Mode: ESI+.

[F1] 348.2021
79.0565 4
93.0689 19 C7H9+
94.0746 5
95.0487 7 C6H7O+
107.0863 8 C8H11+
109.0681 4
109.1031 6
110.1072 4
123.0763 9
133.0997 4
151.1115 98 C10H15O+
152.1154 20
155.9763 5
173.1158 5 C9H17O3+
199.1308 5
211.1321 100 C12H19O3+
227.1642 8 C13H23O3+
227.2011 5 C14H27O2+
229.0705 4
241.0993 8
267.1977 6
269.0909 5
271.1550 14 C14H23O5+
272.1611 7
273.1678 5 C14H25O5+
288.2570 5
314.1712 4
348.1975 8 C16H30NO7+ precursor
C16H30NO7+; most likely C16H26O7 as [M+NH4]+. No structure assigned. It comes off at 4.2 min.

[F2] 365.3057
81.0689 79 C6H9+
91.0546 21 C7H7+
93.0693 15 C7H9+
95.0851 56 C7H11+
105.0722 9
107.0861 25 C8H11+
109.1016 100 C8H13+
119.0847 24 C9H11+
121.1013 24 C9H13+
123.0837 13
123.1164 13 C9H15+
133.1022 19
135.1177 25
148.1207 16
151.0977 11
161.1360 33
163.1497 15
169.1579 11 C11H21O+
175.1460 22
177.1632 14 C13H21+
205.1943 26 C15H25+
233.2244 13 C17H29+
251.2280 11
287.2713 81 C21H35+
288.2224 9
305.2832 81 C21H37O+
347.2814 9
365.3045 19 C23H41O3+ precursor
Composition C23H41O3+; not identified further. It comes off at 7.2 min.

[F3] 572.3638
87.0442 26 C4H7O2+
89.0591 65 C4H9O2+
102.0685 12
103.0371 11
121.1044 12
124.0796 27
133.0874 41
143.0876 11
145.1160 8
146.0691 8
166.0947 11
168.1077 13
177.1136 47
186.1569 8
199.1277 28
207.0553 9
221.1374 16 C10H21O5+
229.1438 100 C12H21O4+
232.1318 13 C14H18NO2+
243.1544 13
281.9866 8
317.1913 9
323.9641 8
361.2252 12
414.7857 9
537.3256 14 C26H49O11+
555.3442 16
572.3614 38 C26H54NO12+ precursor
Composition C26H54NO12+; not identified further. It comes off at 4.1 min.

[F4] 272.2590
83.0882 4
90.0889 16
91.0849 3
95.0845 6 C7H11+
98.9720 3
105.0698 4 C8H9+
107.0842 3
113.0963 9 C7H13O+
114.0919 3 C6H12NO+
123.1211 3
139.1124 6 C9H15O+
151.1537 4
152.1527 3
202.2191 3
212.2038 8
212.2375 11 C14H30N+
213.2442 4
217.1871 3
225.2249 6
226.2245 4
227.2024 3
227.2506 3
230.2481 76 C14H32NO+
231.2532 16
237.1335 3
253.2168 5
253.3008 4
272.2598 100 C16H34NO2+ precursor
Composition C16H34NO2+; not identified further. It comes off at 6.0 min.

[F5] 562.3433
87.0446 40 C4H7O2+
88.0480 1
89.0603 14 C4H9O2+
131.0706 2 C6H11O3+
133.0865 17
175.0975 2
177.1122 10
219.1249 5
221.1375 2
263.1495 2
265.1627 1
276.9998 1
283.1806 2
309.1991 1
353.2130 1
413.2351 1
457.2570 2
545.1280 1
545.3168 47 C24H49O13+
546.3178 16
547.3222 4
556.8174 2
562.3448 100 C24H52NO13+ precursor
C24H52NO13+; most likely C24H48O13 as [M+NH4]+. No structure assigned. Class: Organooxygen compounds. It comes off at 3.2 min.
Chance of each structure for C24H48O13 [M+NH4]+: CC(=O)OCCOCCOCCOCCOCCOCCOCCOCCOCCOCCOCCO (in silico) (0.21); something else (0.79)

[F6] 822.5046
89.0600 5 C4H9O2+
133.0879 14
171.1024 2
177.1153 4
197.1175 2
215.1288 70 C14H17NO+•
216.1288 6
217.1379 2
222.1424 2
241.1477 2
241.1559 3
242.1480 2
259.1511 11
260.1540 3
265.1605 2
303.1768 6
304.1876 2
347.2078 3
391.2354 2
611.3615 2
706.4415 2
723.4593 3
787.4777 2
805.4722 3 C37H73O18+
806.4851 2
819.3964 2
820.4792 2
822.5072 100 C37H76NO18+ precursor
Composition C37H76NO18+; not identified further. It comes off at 4.0 min.

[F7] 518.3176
87.0440 77 C4H7O2+
88.0458 2
89.0600 16 C4H9O2+
133.0859 19
177.1125 12
219.1224 11 C10H19O5+
221.1377 5 C10H21O5+
263.1542 2
265.1707 2
501.1956 2
501.2903 70 C22H45O12+
502.2936 18
503.2994 4
518.3169 100 C22H48NO12+ precursor
C22H48NO12+; most likely C22H44O12 as [M+NH4]+. No structure assigned. It comes off at 3.1 min.
Chance of each structure for C22H44O12 [M+NH4]+: CC(=O)OCCOCCOCCOCCOCCOCCOCCOCCOCCOCCO (in silico) (0.11); COC(=O)CCOCCOCCOCCOCCOCCOCCOCCOCCOCCO (0.08); something else (0.81)

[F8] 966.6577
87.0438 2
89.0594 10 C4H9O2+
133.0859 8
177.1120 5
227.2012 100 C14H27O2+
228.2039 11
271.2262 2
966.6578 36 C46H96NO19+ precursor
C46H96NO19+; most likely C46H92O19 as [M+NH4]+. No structure assigned. It comes off at 6.2 min.
Chance of each structure for C46H92O19 [M+NH4]+: CCCCCCCCCCCC(=O)OCCOCCOCCOCCOCCOCCOCCOCCOCCOCCOCCOCCOCCOCCOCCOCCOCCO (in silico) (0.19); something else (0.81)

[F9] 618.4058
89.0594 12 C4H9O2+
133.0863 11
143.1069 100 C8H15O2+
144.1102 13
227.9287 5
243.9414 5
245.9366 13
246.9231 5
247.9316 5
248.9184 5
269.9389 5
287.9456 6
288.9320 4
289.9425 5
290.9284 7
329.9619 6
331.9547 5
351.9601 5
393.9736 10
411.9764 4
413.9723 5
475.9955 5
477.9929 7
540.0079 18
558.0206 8
601.3797 17 C28H57O13+
602.3812 7
618.4076 70 C28H60NO13+ precursor
C28H60NO13+; most likely C28H56O13 as [M+NH4]+. No structure assigned. It comes off at 4.3 min.
Chance of each structure for C28H56O13 [M+NH4]+: CCCCCC(=O)OCCOCCOCCOCCOCCOCCOCCOCCOCCOCCOCCO (0.50); CCC(C)(C)C(=O)OCCOCCOCCOCCOCCOCCOCCOCCOCCOCCOCCO (0.10); something else (0.40)

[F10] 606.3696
87.0444 57 C4H7O2+
88.0474 4
89.0585 14 C4H9O2+
115.0734 2
117.0900 3 C6H13O2+
133.0859 11
163.1051 2
177.1145 9
184.1156 2
207.1173 2
219.1246 8 C13H17NO2+•
229.1039 2
265.1563 2
270.1185 2
347.1946 2
357.4339 2
369.1694 1
443.0575 2
547.3427 3
548.7989 2
589.3409 36 C26H53O14+
589.4296 2
590.3513 8
591.3445 3
592.3357 2
603.8131 3
604.3663 2
606.3693 100 C26H56NO14+ precursor
C26H56NO14+; most likely C26H52O14 as [M+NH4]+. No structure assigned. It comes off at 3.2 min.
Chance of each structure for C26H52O14 [M+NH4]+: CC(=O)OCCOCCOCCOCCOCCOCCOCCOCCOCCOCCOCCOCCO (in silico) (0.18); COC(=O)CCOCCOCCOCCOCCOCCOCCOCCOCCOCCOCCOCCO (0.04); something else (0.78)

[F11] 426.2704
89.0604 5 C4H9O2+
125.0972 6
133.0859 4
155.1009 4
177.1132 3
199.1257 2
215.1284 100 C11H19O4+
216.1327 6
239.1469 2
259.1536 4
303.1730 3
391.2313 27 C19H35O8+
392.2389 3
409.2431 18 C19H37O9+
410.2517 3
426.2672 10 C19H40NO9+ precursor
C19H40NO9+; most likely C19H36O9 as [M+NH4]+. No structure assigned. It comes off at 3.6 min.
Chance of each structure for C19H36O9 [M+NH4]+: O=C(O)CCCCCCCC(=O)OCCOCCOCCOCCOCCO (in silico) (0.19); something else (0.81)

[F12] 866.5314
89.0589 18 C4H9O2+
133.0872 16
167.0334 3
177.1174 8
197.1187 16 C14H15N+•
215.1290 100 C14H17NO+•
216.1338 12
259.1587 23
301.1663 3
303.1819 18 C18H25NO3+•
305.1893 3
319.1489 3
347.2102 7
391.2302 9 C19H35O8+
417.2522 4
425.1809 3
435.2630 8
475.2154 4 C22H35O11+
530.3132 3
533.3511 3
579.1596 3
711.1638 4
716.2576 3
768.4597 4
849.4328 4
849.4947 4
863.4079 4
866.5303 93 C39H80NO19+ precursor
Composition C39H80NO19+; not identified further. It comes off at 4.0 min.

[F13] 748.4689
89.0598 5 C4H9O2+
103.0387 9 C4H7O3+
131.0672 2
133.0867 4
171.1386 100 C10H19O2+
172.1407 3
309.2842 2
695.4193 2
731.4353 6
732.4442 2
745.4480 2
746.4667 3
748.4680 41 C34H70NO16+ precursor
C34H70NO16+; most likely C34H66O16 as [M+NH4]+. No structure assigned. Class: Carboxylic acids and derivatives. It comes off at 5.1 min.
Chance of each structure for C34H66O16 [M+NH4]+: CCCCCCCC(=O)OCCOCCOCCOCCOCCOCCOCCOCCOCCOCCOCCOCCOCC(=O)O (0.46); something else (0.54)

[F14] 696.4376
87.0441 2 C4H7O2+
89.0597 15 C4H9O2+
90.0623 1
107.0708 1
131.0698 2 C6H11O3+
133.0865 18
134.0896 2
175.0966 1
177.1136 8
178.1162 1
221.1383 2 C10H21O5+
265.1641 1
309.1927 1
353.2233 1
441.2748 1
485.2907 1
679.4113 24 C30H63O16+
680.4146 8
681.4218 2
696.4377 100 C30H66NO16+ precursor
Composition C30H66NO16+; not identified further. It comes off at 3.1 min.

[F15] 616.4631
85.1006 6 C6H13+
87.0442 2 C4H7O2+
89.0596 26 C4H9O2+
131.0716 3
133.0866 22
141.1649 2
177.1116 14
178.1160 2
199.1688 3 C12H23O2+
221.1362 3
245.9380 3
246.9231 2
247.9317 3
267.9455 2
287.9486 2
289.9523 2
301.2177 3
329.9564 2
331.9533 3
433.2570 2
459.2823 7
460.2743 2 C19H42NO11+
477.9899 2
599.4319 29 C30H63O11+
600.3743 2
600.4386 10
613.3061 2
616.4650 100 C30H66NO11+ precursor
C30H66NO11+; most likely C30H62O11 as [M+NH4]+. No structure assigned. Class: Organooxygen compounds. It comes off at 5.8 min.
Chance of each structure for C30H62O11 [M+NH4]+: CCCCCCCCCCOCCOCCOCCOCCOCCOCCOCCOCCOCCOCCO (0.46); something else (0.54)

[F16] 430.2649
87.0441 100 C4H7O2+
88.0472 3
89.0592 17 C4H9O2+
103.0375 7
133.0854 15
134.0892 3
175.0955 3
177.1109 8
219.1261 10
221.1386 5 C10H21O5+
263.1506 6
369.2103 2
411.2247 2
413.2389 86 C18H37O10+
414.2372 16
415.2444 5
428.2471 16
430.2646 46 C18H40NO10+ precursor
C18H40NO10+; most likely C18H36O10 as [M+NH4]+. No structure assigned. It comes off at 2.9 min.
Chance of each structure for C18H36O10 [M+NH4]+: CC(=O)OCCOCCOCCOCCOCCOCCOCCOCCO (in silico) (0.20); something else (0.80)

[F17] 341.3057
81.0701 43 C6H9+
82.0753 8
87.0429 24 C4H7O2+
91.0537 20 C7H7+
93.0703 31 C7H9+
95.0859 66 C7H11+
101.0596 23 C5H9O2+
107.0846 22 C8H11+
109.1010 43 C8H13+
111.1172 14 C8H15+
119.0876 25
121.1008 61 C9H13+
122.1018 9
123.1148 9
133.1001 13
135.1163 47 C10H15+
141.1256 8
149.1327 31 C11H17+
151.1112 8 C10H15O+
151.1463 12
161.1331 25 C12H17+
163.1428 12
189.1255 11
205.1929 22
247.2474 13
287.2734 40 C21H35+
323.2942 100 C21H39O2+
324.2930 13
Composition C21H41O3+; not identified further. It comes off at 6.6 min.

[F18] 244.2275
79.0542 5 C6H7+
83.0859 8 C6H11+
97.0982 4
105.0319 7
123.1175 22 C9H15+
142.1573 8
167.0865 7
174.1854 6 C10H24NO+
184.1661 5
184.2077 40
186.7730 4
202.1726 5
202.2162 100 C12H28NO+
203.2215 8
226.2163 26 C14H28NO+
227.2078 9
231.0913 5
244.2283 87 C14H30NO2+ precursor
C14H30NO2+; most likely C14H29NO2 as [M+H]+. No structure assigned. It comes off at 5.2 min.
Chance of each structure for C14H29NO2 [M+H]+: N-(12-hydroxydodecyl)acetamide, CC(=O)NCCCCCCCCCCCCO (0.11); something else (0.89)

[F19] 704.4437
89.0602 9 C4H9O2+
103.0402 9
133.0870 5
171.1383 100 C10H19O2+
172.1422 16
177.1134 3
215.1632 2
229.1541 2
309.2603 8
317.2135 2
337.2511 3
355.2635 9 C24H35O2+
356.2712 2
373.2770 8
391.2862 15
392.2854 2
408.3147 2
651.3970 4 C32H59O13+
687.4191 6 C32H63O15+
688.4325 3
701.3912 2
702.4492 3
704.4426 65 C32H66NO15+ precursor
C32H66NO15+; most likely C32H62O15 as [M+NH4]+. No structure assigned. Class: Carboxylic acids and derivatives. It comes off at 5.0 min.
Chance of each structure for C32H62O15 [M+NH4]+: CCCCCCCC(=O)OCCOCCOCCOCCOCCOCCOCCOCCOCCOCCOCCOCC(=O)O (0.50); CCCCC(CC)C(=O)OCCOCCOCCOCCOCCOCCOCCOCCOCCOCCOCCOCC(=O)O (0.19); something else (0.31)

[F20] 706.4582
87.0427 3
89.0599 10 C4H9O2+
133.0858 10
135.1196 2
143.1073 89 C8H15O2+
144.1108 4
145.1137 2
146.0897 2
177.1127 5
193.0476 2
221.0531 2
237.0840 2
249.1644 2
265.1638 2
275.1815 3
325.2144 2
389.0180 2
633.2329 2
689.4360 13
690.4323 7
691.4615 3
704.4327 2
706.4546 100 C32H68NO15+ precursor
C32H68NO15+; most likely C32H64O15 as [M+NH4]+. No structure assigned. It comes off at 4.4 min.
Chance of each structure for C32H64O15 [M+NH4]+: CCCCCC(=O)OCCOCCOCCOCCOCCOCCOCCOCCOCCOCCOCCOCCOCCO (in silico) (0.18); something else (0.82)

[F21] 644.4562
81.0318 3
89.0600 11 C4H9O2+
121.0648 6 C8H9O+
133.0863 12
159.1192 4
171.1367 17 C10H19O2+
177.1167 12
213.1852 100 C13H25O2+
214.1898 11
215.1217 3
215.1882 5
216.1334 3
227.1804 4
265.1642 4
281.2514 11
297.2480 4
298.2445 3
405.1866 4
521.2775 8
561.4023 5
562.4104 3
581.3012 3
627.4154 5
641.3135 28
641.4253 8
641.4583 9
642.3156 7
644.4597 35 C31H66NO12+ precursor
C31H66NO12+; most likely C31H62O12 as [M+NH4]+. No structure assigned. Class: Fatty Acyls. It comes off at 5.9 min.
Chance of each structure for C31H62O12 [M+NH4]+: CCCCCCCCCCC(=O)OCCOCCOCCOCCOCCOCCOCCOCCOCCOCCO (in silico) (0.19); something else (0.81)

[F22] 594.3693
87.0446 28 C4H7O2+
89.0596 87 C4H9O2+
103.0387 34 C4H7O3+
103.0760 9 C5H11O2+
131.0685 7
133.0862 100
134.0879 14
175.0983 16 C11H13NO+•
177.1140 60
178.1209 7
191.0902 13 C8H15O5+
207.1237 7
221.1386 16 C10H21O5+
265.1639 6 C12H25O6+
353.2116 8
371.2317 8
415.2584 9
427.2520 9
459.2757 9
471.2803 8
539.2701 8
547.3311 7 C24H51O13+
575.2926 24
576.2842 10
591.3609 68
592.3172 58
592.3621 38
594.3687 59
Composition C25H56NO14+; not identified further. It comes off at 2.9 min.

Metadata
Sample origin: Homo sapiens
Instrument: maXis
Study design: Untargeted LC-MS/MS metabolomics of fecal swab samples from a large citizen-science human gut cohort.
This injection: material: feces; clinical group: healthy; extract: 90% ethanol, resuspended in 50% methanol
Data set: AmericanGut3K dataset
Keywords: Fecal
